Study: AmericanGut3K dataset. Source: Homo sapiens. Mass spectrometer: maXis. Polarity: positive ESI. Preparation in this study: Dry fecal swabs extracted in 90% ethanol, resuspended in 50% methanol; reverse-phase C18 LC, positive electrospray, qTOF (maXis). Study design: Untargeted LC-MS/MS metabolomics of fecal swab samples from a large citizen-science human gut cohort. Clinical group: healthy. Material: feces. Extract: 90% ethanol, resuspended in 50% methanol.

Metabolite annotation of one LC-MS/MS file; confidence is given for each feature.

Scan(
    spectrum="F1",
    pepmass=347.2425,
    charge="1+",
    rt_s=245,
    peaks=[(293.2101,100,"C18H29O3+ loss of 3 H2O"),(311.2214,46,"C18H31O4+ loss of 2 H2O"),(275.1996,28,"C18H27O2+ loss of H8O4"),(294.2173,26,"C18H30O3+•"),(81.0691,17,"C6H9+"),(265.2129,15),(276.2070,12,"C18H28O2+•"),(95.0837,10),(239.1808,9),(131.0852,8,"C10H11+"),(247.2031,8),(173.1132,8),(125.0953,8,"C8H13O+"),(159.1168,7,"C12H15+")]
)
Ion C18H35O6+, likely [M+H]+ of C18H34O6; structure open. (p = 0.94).
Chance of each structure for C18H34O6 [M+H]+: Phloionic acid, O=C(O)CCCCCCCC(O)C(O)CCCCCCCC(=O)O (0.46); 13-(2,3-dihydroxycyclopentyl)-6,7-dihydroxytridecanoic acid, O=C(O)CCCCC(O)C(O)CCCCCCC1CCC(O)C1O (0.03); none of these (0.51)

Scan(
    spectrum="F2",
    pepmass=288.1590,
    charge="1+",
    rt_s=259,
    peaks=[(288.1581,100,"C17H22NO3+ precursor"),(203.0700,90,"C12H11O3+ loss of C5H11N"),(235.2060,14),(137.0599,14,"C8H9O2+"),(115.0540,8,"C9H7+"),(143.0482,8,"C10H7O+"),(145.0471,8),(204.0785,8),(253.2076,8),(175.0748,8,"C11H11O2+"),(271.2300,7),(205.0727,7),(247.1252,6),(167.1415,6,"C11H19O+")]
)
Ion formula C17H22NO3+; adduct and structure open. (p = 0.99)

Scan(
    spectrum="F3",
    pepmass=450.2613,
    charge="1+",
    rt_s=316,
    peaks=[(149.1324,100,"C11H17+"),(329.1952,94),(309.2407,72,"C19H33O3+"),(444.1487,42),(405.1996,40),(421.1386,30),(426.1501,29),(121.0980,27),(330.1947,27),(269.1829,26),(150.1355,25),(282.2755,25),(278.2528,24),(428.1483,19)]
)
[M+H]+ of LPE 16:2, C21H40NO7P (rule-based lipid annotation).

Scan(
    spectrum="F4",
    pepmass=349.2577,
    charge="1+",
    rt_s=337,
    peaks=[(199.1683,100,"C12H23O2+"),(200.1727,24),(271.1903,21,"C15H27O4+ loss of C3H10O2"),(211.1689,19),(151.1476,19,"C11H19+"),(95.0855,14,"C7H11+"),(109.1004,7,"C8H13+"),(152.1495,4),(347.1787,3),(167.1548,3),(331.2616,3),(81.0687,3),(291.1846,2),(272.1896,2)]
)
Ion formula C18H37O6+; adduct and structure open. May be an in-source fragment. (p = 1.00)

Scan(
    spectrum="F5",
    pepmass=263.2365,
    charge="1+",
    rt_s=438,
    peaks=[(263.2368,100,"C18H31O+ precursor"),(245.2259,41,"C18H29+ loss of H2O"),(107.0849,18,"C8H11+"),(121.1007,12,"C9H13+"),(95.0840,11),(93.0663,10),(123.1178,10),(147.1256,9),(81.0702,8,"C6H9+"),(109.1005,8,"C8H13+"),(167.1460,6),(137.1331,5),(191.1859,5),(92.0556,5)]
)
Ion formula C18H31O+; adduct and structure open. (p = 1.00)

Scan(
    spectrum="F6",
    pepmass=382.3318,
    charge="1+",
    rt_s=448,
    peaks=[(118.0854,100,"C5H12NO2+"),(382.3312,58,"C23H44NO3+ precursor"),(121.1012,12,"C9H13+"),(265.2546,11),(83.0840,10),(364.3163,10),(97.0993,9),(135.1149,9),(336.3224,9),(322.3098,8,"C21H40NO+ loss of C2H4O2"),(195.1382,7,"C12H19O2+"),(227.1681,7),(114.0947,7),(230.0597,6)]
)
Ion C23H44NO3+, likely [M+H]+ of C23H43NO3; structure open. (p = 0.98)
